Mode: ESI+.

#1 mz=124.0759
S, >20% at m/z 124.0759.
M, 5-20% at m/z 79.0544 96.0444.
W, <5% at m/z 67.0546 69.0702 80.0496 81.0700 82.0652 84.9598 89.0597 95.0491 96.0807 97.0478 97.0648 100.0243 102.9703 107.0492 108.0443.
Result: The ion is C7H10NO+. Likely class: Organooxygen compounds. Possibly formed in the source. Confidence 0.99. RT = 21 s.
Annotated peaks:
67.0546: C5H7+ loss of C2H3NO
69.0702: C5H9+ loss of C2HNO
79.0544: C6H7+ loss of CH3NO
80.0496: C5H6N+ loss of C2H4O
81.0700: C6H9+ loss of HNCO
82.0652: C5H8N+ loss of C2H2O
95.0491: C6H7O+ loss of CH3N
96.0444: C5H6NO+ loss of C2H4
96.0807: C6H10N+ loss of CO
97.0648: C6H9O+ loss of HCN
107.0492: C7H7O+ loss of NH3
108.0443: C6H6NO+ loss of CH4
124.0759: precursor

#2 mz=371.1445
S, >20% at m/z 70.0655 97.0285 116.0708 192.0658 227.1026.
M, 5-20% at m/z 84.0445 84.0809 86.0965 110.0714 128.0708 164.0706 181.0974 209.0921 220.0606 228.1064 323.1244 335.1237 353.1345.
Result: The ion is C16H23N2O8+. Likely class: Carboxylic acids and derivatives. Confidence 1.00. RT = 27 s.
Annotated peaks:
70.0655: C4H8N+
84.0445: C4H6NO+
84.0809: C5H10N+
86.0965: C5H12N+
97.0285: C5H5O2+
116.0708: C5H10NO2+
128.0708: C6H10NO2+
164.0706: C9H10NO2+
181.0974: C9H13N2O2+
192.0658: C10H10NO3+
209.0921: C10H13N2O3+
220.0606: C11H10NO4+
227.1026: C10H15N2O4+
323.1244: C15H19N2O6+ loss of CH4O2
335.1237: C16H19N2O6+ loss of 2 H2O
353.1345: C16H21N2O7+ loss of H2O

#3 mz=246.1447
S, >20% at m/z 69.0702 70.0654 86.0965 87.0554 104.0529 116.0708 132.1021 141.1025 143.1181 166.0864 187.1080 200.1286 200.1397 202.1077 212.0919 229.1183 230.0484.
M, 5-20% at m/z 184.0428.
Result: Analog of aspartylleucine (CC(C)CC(NC(=O)C(N)CC(=O)O)C(=O)O); mass difference -0.9840, +HN -O. (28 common, 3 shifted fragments) So [M+H]+ of C10H19N3O4. The scaffold is a hypothesis. RT = 32 s.
Annotated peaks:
69.0702: C5H9+
70.0654: C4H8N+
86.0965: C5H12N+
87.0554: C3H7N2O+
116.0708: C5H10NO2+
132.1021: C6H14NO2+
141.1025: C7H13N2O+
143.1181: C7H15N2O+
166.0864: C9H12NO2+ loss of CH8N2O2
187.1080: C8H15N2O3+ loss of C2H5NO
200.1397: C9H18N3O2+ loss of CH2O2
229.1183: C10H17N2O4+ loss of NH3

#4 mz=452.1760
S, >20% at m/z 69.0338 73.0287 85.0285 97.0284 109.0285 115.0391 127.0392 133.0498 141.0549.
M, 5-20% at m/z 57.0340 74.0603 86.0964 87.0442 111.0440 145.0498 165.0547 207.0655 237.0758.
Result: The ion is C18H30NO12+. Likely class: Organooxygen compounds. Confidence 1.00. RT = 34 s.
Annotated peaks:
57.0340: C3H5O+
69.0338: C4H5O+
73.0287: C3H5O2+
85.0285: C4H5O2+
87.0442: C4H7O2+
97.0284: C5H5O2+
109.0285: C6H5O2+
111.0440: C6H7O2+
115.0391: C5H7O3+
127.0392: C6H7O3+
133.0498: C5H9O4+
141.0549: C7H9O3+
145.0498: C6H9O4+
165.0547: C9H9O3+
207.0655: C11H11O4+
237.0758: C12H13O5+

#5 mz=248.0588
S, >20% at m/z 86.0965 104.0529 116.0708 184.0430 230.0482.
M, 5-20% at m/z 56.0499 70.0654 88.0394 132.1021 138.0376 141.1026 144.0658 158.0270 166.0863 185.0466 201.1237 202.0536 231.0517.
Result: Ion C9H14NO5S+, likely [M+H]+ of C9H13NO5S; structure open. Likely class: Carboxylic acids and derivatives. Confidence 0.90. RT = 35 s.
Annotated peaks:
56.0499: C3H6N+
70.0654: C4H8N+
86.0965: C5H12N+
88.0394: C3H6NO2+
104.0529: C4H10NS+
116.0708: C5H10NO2+
132.1021: C6H14NO2+
138.0376: C7H8NS+
144.0658: C6H10NO3+
158.0270: C6H8NO2S+ loss of C3H6O3
166.0863: C9H12NO2+ loss of H2O3S
184.0430: C8H10NO2S+ loss of CH2O2 + H2O
202.0536: C8H12NO3S+ loss of CH2O2
230.0482: C9H12NO4S+ loss of H2O
Candidates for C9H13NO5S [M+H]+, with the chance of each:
CSCCC(NC(=O)C=CC(=O)O)C(=O)O (33%)
C=C(C(=O)O)C(=O)NC(CCSC)C(=O)O (in silico) (4%)
something else (63%)

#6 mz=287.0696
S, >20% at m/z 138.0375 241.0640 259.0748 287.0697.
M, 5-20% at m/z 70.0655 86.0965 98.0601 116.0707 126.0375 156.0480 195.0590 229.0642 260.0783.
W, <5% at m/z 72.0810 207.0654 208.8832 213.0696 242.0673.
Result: Ion C11H15N2O5S+, likely [M+H]+ of C11H14N2O5S; structure open. Confidence 0.74. RT = 43 s.
Annotated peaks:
70.0655: C4H8N+
72.0810: C4H10N+
86.0965: C5H12N+
98.0601: C5H8NO+
116.0707: C5H10NO2+
126.0375: C6H8NS+
138.0375: C7H8NS+
156.0480: C7H10NOS+
195.0590: C9H11N2OS+ loss of C2H4O4
229.0642: C9H13N2O3S+ loss of C2H2O2
241.0640: C10H13N2O3S+ loss of CH2O2
259.0748: C10H15N2O4S+ loss of CO
287.0697: precursor

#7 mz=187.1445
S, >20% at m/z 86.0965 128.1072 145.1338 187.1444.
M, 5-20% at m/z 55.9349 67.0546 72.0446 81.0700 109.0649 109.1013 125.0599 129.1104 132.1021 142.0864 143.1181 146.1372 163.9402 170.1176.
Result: The ion is C9H19N2O2+. Likely class: Carboxylic acids and derivatives. Confidence 1.00. RT = 44 s.
Annotated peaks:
67.0546: C5H7+
72.0446: C3H6NO+
81.0700: C6H9+
86.0965: C5H12N+
109.0649: C7H9O+ loss of C2H10N2O
109.1013: C8H13+ loss of CH6N2O2
128.1072: C7H14NO+ loss of C2H5NO
132.1021: C6H14NO2+ loss of C3H5N
142.0864: C7H12NO2+ loss of C2H7N
143.1181: C7H15N2O+ loss of C2H4O
145.1338: C7H17N2O+ loss of C2H2O
170.1176: C9H16NO2+ loss of NH3
187.1444: precursor

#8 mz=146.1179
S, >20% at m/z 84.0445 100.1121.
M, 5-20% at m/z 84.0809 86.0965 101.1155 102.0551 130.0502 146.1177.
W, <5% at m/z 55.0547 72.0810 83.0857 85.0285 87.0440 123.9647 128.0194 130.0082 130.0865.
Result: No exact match. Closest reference: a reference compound, CC(O)CNC(C)C(=O)O ([M+H]+ 148.0968), shifted by -1.9793 (+CH2 -O). 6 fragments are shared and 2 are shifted. Ion C7H16NO2+, neutral C7H15NO2. The formula is firmer than the structure. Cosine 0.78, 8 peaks. RT = 44 s.
Annotated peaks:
72.0810: C4H10N+ loss of C3H6O2
84.0445: C4H6NO+ loss of C3H10O
84.0809: C5H10N+ loss of C2H6O2
86.0965: C5H12N+ loss of C2H4O2
100.1121: C6H14N+ loss of CH2O2
102.0551: C4H8NO2+ loss of C3H8
130.0865: C6H12NO2+ loss of CH4
146.1177: precursor
